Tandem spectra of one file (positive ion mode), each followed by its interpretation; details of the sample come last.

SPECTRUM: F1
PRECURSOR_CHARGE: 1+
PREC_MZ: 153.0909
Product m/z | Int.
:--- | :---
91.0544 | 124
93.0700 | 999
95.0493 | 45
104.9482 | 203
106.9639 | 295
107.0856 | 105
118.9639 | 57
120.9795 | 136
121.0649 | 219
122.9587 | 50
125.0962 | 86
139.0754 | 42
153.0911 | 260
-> Ion formula C9H13O2+; adduct and structure open. Estimated probability 1.00. tR 1048 s.
Fragment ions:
  m/z 153.0911 precursor
  m/z 139.0754 C8H11O2+ (loss of CH2)
  m/z 125.0962 C8H13O+ (loss of CO)
  m/z 121.0649 C8H9O+ (loss of CH4O)
  m/z 107.0856 C8H11+ (loss of CH2O2)
  m/z 95.0493 C6H7O+ (loss of C3H6O)
  m/z 93.0700 C7H9+ (loss of C2H4O2)
  m/z 91.0544 C7H7+ (loss of C2H6O2)

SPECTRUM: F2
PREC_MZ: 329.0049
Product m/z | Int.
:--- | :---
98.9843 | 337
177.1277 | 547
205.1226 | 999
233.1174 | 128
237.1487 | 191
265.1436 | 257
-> Unknown. tR 1044 s.

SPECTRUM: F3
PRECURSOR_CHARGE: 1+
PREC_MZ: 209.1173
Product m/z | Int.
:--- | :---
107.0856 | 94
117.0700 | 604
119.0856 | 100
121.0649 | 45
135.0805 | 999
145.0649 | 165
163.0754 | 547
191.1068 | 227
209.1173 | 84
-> Ion formula C12H17O3+; adduct and structure open. Estimated probability 1.00. tR 1041 s.
Fragment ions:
  m/z 209.1173 precursor
  m/z 191.1068 C12H15O2+ (loss of H2O)
  m/z 163.0754 C10H11O2+ (loss of C2H6O)
  m/z 145.0649 C10H9O+ (loss of C2H8O2)
  m/z 135.0805 C9H11O+ (loss of C3H6O2)
  m/z 121.0649 C8H9O+ (loss of C4H8O2)
  m/z 119.0856 C9H11+ (loss of C3H6O3)
  m/z 117.0700 C9H9+ (loss of C3H8O3)
  m/z 107.0856 C8H11+ (loss of C4H6O3)

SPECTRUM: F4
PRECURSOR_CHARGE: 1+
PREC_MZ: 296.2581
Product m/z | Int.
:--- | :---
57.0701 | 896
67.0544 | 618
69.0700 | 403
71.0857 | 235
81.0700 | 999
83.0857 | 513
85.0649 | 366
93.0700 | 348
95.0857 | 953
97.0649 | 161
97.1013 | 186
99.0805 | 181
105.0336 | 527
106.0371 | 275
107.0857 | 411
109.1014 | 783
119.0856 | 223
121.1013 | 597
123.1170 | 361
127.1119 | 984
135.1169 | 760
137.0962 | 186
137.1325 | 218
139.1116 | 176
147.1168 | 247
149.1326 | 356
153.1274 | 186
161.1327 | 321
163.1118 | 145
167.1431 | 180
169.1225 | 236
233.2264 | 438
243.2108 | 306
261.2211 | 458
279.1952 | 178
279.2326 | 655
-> Ion formula C18H34NO2+; adduct and structure open. Estimated probability 1.00. tR 1050 s.
Fragment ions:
  m/z 279.2326 C18H31O2+ (loss of NH3)
  m/z 261.2211 C18H29O+ (loss of H2O + NH3)
  m/z 243.2108 C18H27+ (loss of 2 H2O + NH3)
  m/z 233.2264 C17H29+ (loss of CH5NO2)
  m/z 169.1225 C10H17O2+ (loss of C8H17N)
  m/z 167.1431 C11H19O+ (loss of C7H15NO)
  m/z 161.1327 C12H17+ (loss of C6H17NO2)
  m/z 153.1274 C10H17O+ (loss of C8H17NO)
  m/z 149.1326 C11H17+ (loss of C7H17NO2)
  m/z 147.1168 C11H15+ (loss of C7H19NO2)
  m/z 139.1116 C9H15O+ (loss of C9H19NO)
  m/z 137.1325 C10H17+ (loss of C8H17NO2)
  m/z 137.0962 C9H13O+ (loss of C9H21NO)
  m/z 135.1169 C10H15+ (loss of C8H19NO2)
  m/z 127.1119 C8H15O+ (loss of C10H19NO)
  m/z 123.1170 C9H15+ (loss of C9H19NO2)
  m/z 121.1013 C9H13+ (loss of C9H21NO2)
  m/z 119.0856 C9H11+ (loss of C9H23NO2)
  m/z 109.1014 C8H13+ (loss of C10H21NO2)
  m/z 107.0857 C8H11+ (loss of C10H23NO2)
  m/z 105.0336 C7H5O+ (loss of C11H29NO)
  m/z 99.0805 C6H11O+ (loss of C12H23NO)
  m/z 97.1013 C7H13+ (loss of C11H21NO2)
  m/z 97.0649 C6H9O+ (loss of C12H25NO)
  m/z 95.0857 C7H11+
  m/z 93.0700 C7H9+
  m/z 85.0649 C5H9O+
  m/z 83.0857 C6H11+
  m/z 81.0700 C6H9+
  m/z 71.0857 C5H11+
  m/z 69.0700 C5H9+
  m/z 67.0544 C5H7+
  m/z 57.0701 C4H9+

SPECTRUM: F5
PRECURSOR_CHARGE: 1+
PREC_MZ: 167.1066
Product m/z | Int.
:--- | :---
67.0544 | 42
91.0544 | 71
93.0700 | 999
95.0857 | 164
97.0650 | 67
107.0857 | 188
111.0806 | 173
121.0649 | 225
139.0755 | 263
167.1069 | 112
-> Ion formula C10H15O2+; adduct and structure open. Estimated probability 1.00. tR 1046 s.
Fragment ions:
  m/z 167.1069 precursor
  m/z 139.0755 C8H11O2+ (loss of C2H4)
  m/z 121.0649 C8H9O+ (loss of C2H6O)
  m/z 111.0806 C7H11O+ (loss of C3H4O)
  m/z 107.0857 C8H11+ (loss of C2H4O2)
  m/z 97.0650 C6H9O+ (loss of C4H6O)
  m/z 95.0857 C7H11+ (loss of C3H4O2)
  m/z 93.0700 C7H9+ (loss of C3H6O2)
  m/z 91.0544 C7H7+ (loss of C3H8O2)
  m/z 67.0544 C5H7+ (loss of C5H8O2)

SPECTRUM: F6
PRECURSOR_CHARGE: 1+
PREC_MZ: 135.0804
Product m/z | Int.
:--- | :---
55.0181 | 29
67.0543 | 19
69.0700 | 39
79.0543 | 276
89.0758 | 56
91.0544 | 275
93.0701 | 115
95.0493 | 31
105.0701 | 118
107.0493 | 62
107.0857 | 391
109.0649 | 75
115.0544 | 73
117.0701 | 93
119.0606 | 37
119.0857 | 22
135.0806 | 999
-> Ion formula C9H11O+; adduct and structure open. Estimated probability 1.00. tR 1051 s.
Fragment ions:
  m/z 135.0806 precursor
  m/z 117.0701 C9H9+ (loss of H2O)
  m/z 109.0649 C7H9O+ (loss of C2H2)
  m/z 107.0857 C8H11+ (loss of CO)
  m/z 107.0493 C7H7O+ (loss of C2H4)
  m/z 105.0701 C8H9+ (loss of CH2O)
  m/z 95.0493 C6H7O+ (loss of C3H4)
  m/z 93.0701 C7H9+ (loss of C2H2O)
  m/z 91.0544 C7H7+ (loss of C2H4O)
  m/z 79.0543 C6H7+ (loss of C3H4O)
  m/z 69.0700 C5H9+ (loss of C4H2O)
  m/z 67.0543 C5H7+ (loss of C4H4O)
  m/z 55.0181 C3H3O+ (loss of C6H8)

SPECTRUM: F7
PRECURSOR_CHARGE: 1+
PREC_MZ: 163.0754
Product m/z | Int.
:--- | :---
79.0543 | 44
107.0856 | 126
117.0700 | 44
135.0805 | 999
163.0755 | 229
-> Ion formula C10H11O2+; adduct and structure open. Estimated probability 1.00. tR 1042 s.
Fragment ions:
  m/z 163.0755 precursor
  m/z 135.0805 C9H11O+ (loss of CO)
  m/z 117.0700 C9H9+ (loss of CH2O2)
  m/z 107.0856 C8H11+ (loss of C2O2)
  m/z 79.0543 C6H7+ (loss of C4H4O2)

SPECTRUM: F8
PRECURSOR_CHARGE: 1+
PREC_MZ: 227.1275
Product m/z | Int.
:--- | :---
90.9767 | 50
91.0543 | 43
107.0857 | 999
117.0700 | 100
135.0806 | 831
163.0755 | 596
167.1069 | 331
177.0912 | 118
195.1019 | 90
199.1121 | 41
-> Likely formula C12H18O4 ([M+H]+, ion C12H19O4+). Estimated probability 0.93. tR 1034 s.
Fragment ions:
  m/z 195.1019 C11H15O3+ (loss of CH4O)
  m/z 177.0912 C11H13O2+ (loss of CH6O2)
  m/z 167.1069 C10H15O2+ (loss of C2H4O2)
  m/z 163.0755 C10H11O2+ (loss of C2H8O2)
  m/z 135.0806 C9H11O+ (loss of C3H8O3)
  m/z 117.0700 C9H9+ (loss of C3H10O4)
  m/z 107.0857 C8H11+ (loss of C4H8O4)
  m/z 91.0543 C7H7+ (loss of C5H12O4)

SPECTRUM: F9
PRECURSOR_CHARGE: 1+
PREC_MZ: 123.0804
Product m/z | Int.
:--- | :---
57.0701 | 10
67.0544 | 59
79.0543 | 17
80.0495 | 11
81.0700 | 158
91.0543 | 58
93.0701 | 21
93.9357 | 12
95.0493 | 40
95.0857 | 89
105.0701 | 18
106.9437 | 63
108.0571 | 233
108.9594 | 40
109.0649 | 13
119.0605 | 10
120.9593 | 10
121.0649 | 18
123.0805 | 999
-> Ion formula C8H11O+; adduct and structure open. Likely class: Phenols. Estimated probability 1.00. tR 1035 s.
Fragment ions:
  m/z 123.0805 precursor
  m/z 109.0649 C7H9O+ (loss of CH2)
  m/z 108.0571 C7H8O+•
  m/z 105.0701 C8H9+ (loss of H2O)
  m/z 95.0857 C7H11+ (loss of CO)
  m/z 95.0493 C6H7O+ (loss of C2H4)
  m/z 93.0701 C7H9+ (loss of CH2O)
  m/z 91.0543 C7H7+ (loss of CH4O)
  m/z 81.0700 C6H9+ (loss of C2H2O)
  m/z 79.0543 C6H7+ (loss of C2H4O)
  m/z 67.0544 C5H7+ (loss of C3H4O)
  m/z 57.0701 C4H9+ (loss of C4H2O)

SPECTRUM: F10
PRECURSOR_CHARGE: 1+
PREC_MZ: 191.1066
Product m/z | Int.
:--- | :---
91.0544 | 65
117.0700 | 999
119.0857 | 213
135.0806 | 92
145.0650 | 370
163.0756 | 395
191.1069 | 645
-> Ion formula C12H15O2+; adduct and structure open. Estimated probability 1.00. tR 1043 s.
Fragment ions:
  m/z 191.1069 precursor
  m/z 163.0756 C10H11O2+ (loss of C2H4)
  m/z 145.0650 C10H9O+ (loss of C2H6O)
  m/z 135.0806 C9H11O+ (loss of C3H4O)
  m/z 119.0857 C9H11+ (loss of C3H4O2)
  m/z 117.0700 C9H9+ (loss of C3H6O2)
  m/z 91.0544 C7H7+ (loss of C5H8O2)

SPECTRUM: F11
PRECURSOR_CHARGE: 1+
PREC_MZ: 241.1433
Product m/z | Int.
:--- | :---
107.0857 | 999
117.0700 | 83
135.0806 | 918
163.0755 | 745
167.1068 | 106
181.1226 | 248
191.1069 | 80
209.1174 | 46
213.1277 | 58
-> Likely formula C13H20O4 ([M+H]+, ion C13H21O4+). Estimated probability 0.93. tR 1041 s.
Fragment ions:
  m/z 209.1174 C12H17O3+ (loss of CH4O)
  m/z 191.1069 C12H15O2+ (loss of CH6O2)
  m/z 181.1226 C11H17O2+ (loss of C2H4O2)
  m/z 167.1068 C10H15O2+ (loss of C3H6O2)
  m/z 163.0755 C10H11O2+ (loss of C3H10O2)
  m/z 135.0806 C9H11O+ (loss of C4H10O3)
  m/z 117.0700 C9H9+ (loss of C4H12O4)
  m/z 107.0857 C8H11+ (loss of C5H10O4)

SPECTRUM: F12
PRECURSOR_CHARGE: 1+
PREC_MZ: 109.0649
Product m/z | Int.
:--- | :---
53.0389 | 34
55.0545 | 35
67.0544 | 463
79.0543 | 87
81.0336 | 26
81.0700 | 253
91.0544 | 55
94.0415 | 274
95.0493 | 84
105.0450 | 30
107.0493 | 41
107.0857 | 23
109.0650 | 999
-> Ion formula C7H9O+; adduct and structure open. Estimated probability 1.00. tR 1047 s.
Fragment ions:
  m/z 109.0650 precursor
  m/z 95.0493 C6H7O+ (loss of CH2)
  m/z 94.0415 C6H6O+•
  m/z 91.0544 C7H7+ (loss of H2O)
  m/z 81.0700 C6H9+ (loss of CO)
  m/z 81.0336 C5H5O+ (loss of C2H4)
  m/z 79.0543 C6H7+ (loss of CH2O)
  m/z 67.0544 C5H7+ (loss of C2H2O)
  m/z 55.0545 C4H7+ (loss of C3H2O)
  m/z 53.0389 C4H5+ (loss of C3H4O)

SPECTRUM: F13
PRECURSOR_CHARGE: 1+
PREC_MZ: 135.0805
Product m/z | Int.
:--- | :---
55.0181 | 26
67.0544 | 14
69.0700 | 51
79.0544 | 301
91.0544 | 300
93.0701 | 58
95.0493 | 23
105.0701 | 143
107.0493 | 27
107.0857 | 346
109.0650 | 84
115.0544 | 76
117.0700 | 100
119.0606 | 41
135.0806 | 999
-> Ion formula C9H11O+; adduct and structure open. Estimated probability 1.00. tR 1040 s.
Fragment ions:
  m/z 135.0806 precursor
  m/z 117.0700 C9H9+ (loss of H2O)
  m/z 109.0650 C7H9O+ (loss of C2H2)
  m/z 107.0857 C8H11+ (loss of CO)
  m/z 107.0493 C7H7O+ (loss of C2H4)
  m/z 105.0701 C8H9+ (loss of CH2O)
  m/z 95.0493 C6H7O+ (loss of C3H4)
  m/z 93.0701 C7H9+ (loss of C2H2O)
  m/z 91.0544 C7H7+ (loss of C2H4O)
  m/z 79.0544 C6H7+ (loss of C3H4O)
  m/z 69.0700 C5H9+ (loss of C4H2O)
  m/z 67.0544 C5H7+ (loss of C4H4O)
  m/z 55.0181 C3H3O+ (loss of C6H8)

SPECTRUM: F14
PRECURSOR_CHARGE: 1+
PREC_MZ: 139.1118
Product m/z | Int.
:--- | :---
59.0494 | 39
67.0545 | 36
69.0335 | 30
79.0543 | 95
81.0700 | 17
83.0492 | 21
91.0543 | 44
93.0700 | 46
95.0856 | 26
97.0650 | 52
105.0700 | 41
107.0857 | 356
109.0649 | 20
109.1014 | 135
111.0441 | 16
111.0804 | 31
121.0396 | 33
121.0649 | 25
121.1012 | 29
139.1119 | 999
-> Ion formula C9H15O+; adduct and structure open. Estimated probability 1.00. tR 1038 s.
Fragment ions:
  m/z 139.1119 precursor
  m/z 121.1012 C9H13+ (loss of H2O)
  m/z 111.0804 C7H11O+ (loss of C2H4)
  m/z 109.1014 C8H13+ (loss of CH2O)
  m/z 109.0649 C7H9O+ (loss of C2H6)
  m/z 107.0857 C8H11+ (loss of CH4O)
  m/z 105.0700 C8H9+ (loss of CH6O)
  m/z 97.0650 C6H9O+ (loss of C3H6)
  m/z 95.0856 C7H11+ (loss of C2H4O)
  m/z 93.0700 C7H9+ (loss of C2H6O)
  m/z 91.0543 C7H7+ (loss of C2H8O)
  m/z 83.0492 C5H7O+ (loss of C4H8)
  m/z 81.0700 C6H9+ (loss of C3H6O)
  m/z 79.0543 C6H7+ (loss of C3H8O)
  m/z 69.0335 C4H5O+ (loss of C5H10)
  m/z 67.0545 C5H7+ (loss of C4H8O)
  m/z 59.0494 C3H7O+ (loss of C6H8)

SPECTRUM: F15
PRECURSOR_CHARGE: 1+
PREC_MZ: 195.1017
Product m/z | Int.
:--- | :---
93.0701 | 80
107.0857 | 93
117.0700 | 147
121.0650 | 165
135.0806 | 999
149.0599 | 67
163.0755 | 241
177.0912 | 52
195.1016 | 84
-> Ion formula C11H15O3+; adduct and structure open. Estimated probability 1.00. tR 1042 s.
Fragment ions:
  m/z 195.1016 precursor
  m/z 177.0912 C11H13O2+ (loss of H2O)
  m/z 163.0755 C10H11O2+ (loss of CH4O)
  m/z 149.0599 C9H9O2+ (loss of C2H6O)
  m/z 135.0806 C9H11O+ (loss of C2H4O2)
  m/z 121.0650 C8H9O+ (loss of C3H6O2)
  m/z 117.0700 C9H9+ (loss of C2H6O3)
  m/z 107.0857 C8H11+ (loss of C3H4O3)
  m/z 93.0701 C7H9+ (loss of C4H6O3)

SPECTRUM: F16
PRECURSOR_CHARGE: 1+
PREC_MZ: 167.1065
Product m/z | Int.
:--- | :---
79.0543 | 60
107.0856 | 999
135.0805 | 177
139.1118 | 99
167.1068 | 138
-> Ion formula C10H15O2+; adduct and structure open. Estimated probability 1.00. tR 1033 s.
Fragment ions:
  m/z 167.1068 precursor
  m/z 139.1118 C9H15O+ (loss of CO)
  m/z 135.0805 C9H11O+ (loss of CH4O)
  m/z 107.0856 C8H11+ (loss of C2H4O2)
  m/z 79.0543 C6H7+ (loss of C4H8O2)

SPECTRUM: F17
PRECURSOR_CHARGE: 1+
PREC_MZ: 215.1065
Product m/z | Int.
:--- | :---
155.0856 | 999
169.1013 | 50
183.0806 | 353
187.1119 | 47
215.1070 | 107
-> Ion formula C14H15O2+; adduct and structure open. Estimated probability 1.00. tR 1036 s.
Fragment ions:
  m/z 215.1070 precursor
  m/z 187.1119 C13H15O+ (loss of CO)
  m/z 183.0806 C13H11O+ (loss of CH4O)
  m/z 169.1013 C13H13+ (loss of CH2O2)
  m/z 155.0856 C12H11+ (loss of C2H4O2)

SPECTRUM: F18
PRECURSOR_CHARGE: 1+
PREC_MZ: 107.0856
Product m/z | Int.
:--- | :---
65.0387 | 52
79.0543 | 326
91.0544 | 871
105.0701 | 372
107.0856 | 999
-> Ion formula C8H11+; adduct and structure open. Estimated probability 1.00. tR 1041 s.
Fragment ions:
  m/z 107.0856 precursor
  m/z 91.0544 C7H7+ (loss of CH4)
  m/z 79.0543 C6H7+ (loss of C2H4)
  m/z 65.0387 C5H5+ (loss of C3H6)

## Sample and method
Mass spectrometer: Q Exactive HF
Study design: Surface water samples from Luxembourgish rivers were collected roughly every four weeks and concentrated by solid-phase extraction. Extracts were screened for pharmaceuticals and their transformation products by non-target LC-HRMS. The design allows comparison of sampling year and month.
This injection: material: river surface water; setting: river, Luxembourg monitoring; method: LC-HRMS Q Exactive HF, positive mode; extract: solid-phase extraction (HLB disk), acetonitrile/water 10:90
Data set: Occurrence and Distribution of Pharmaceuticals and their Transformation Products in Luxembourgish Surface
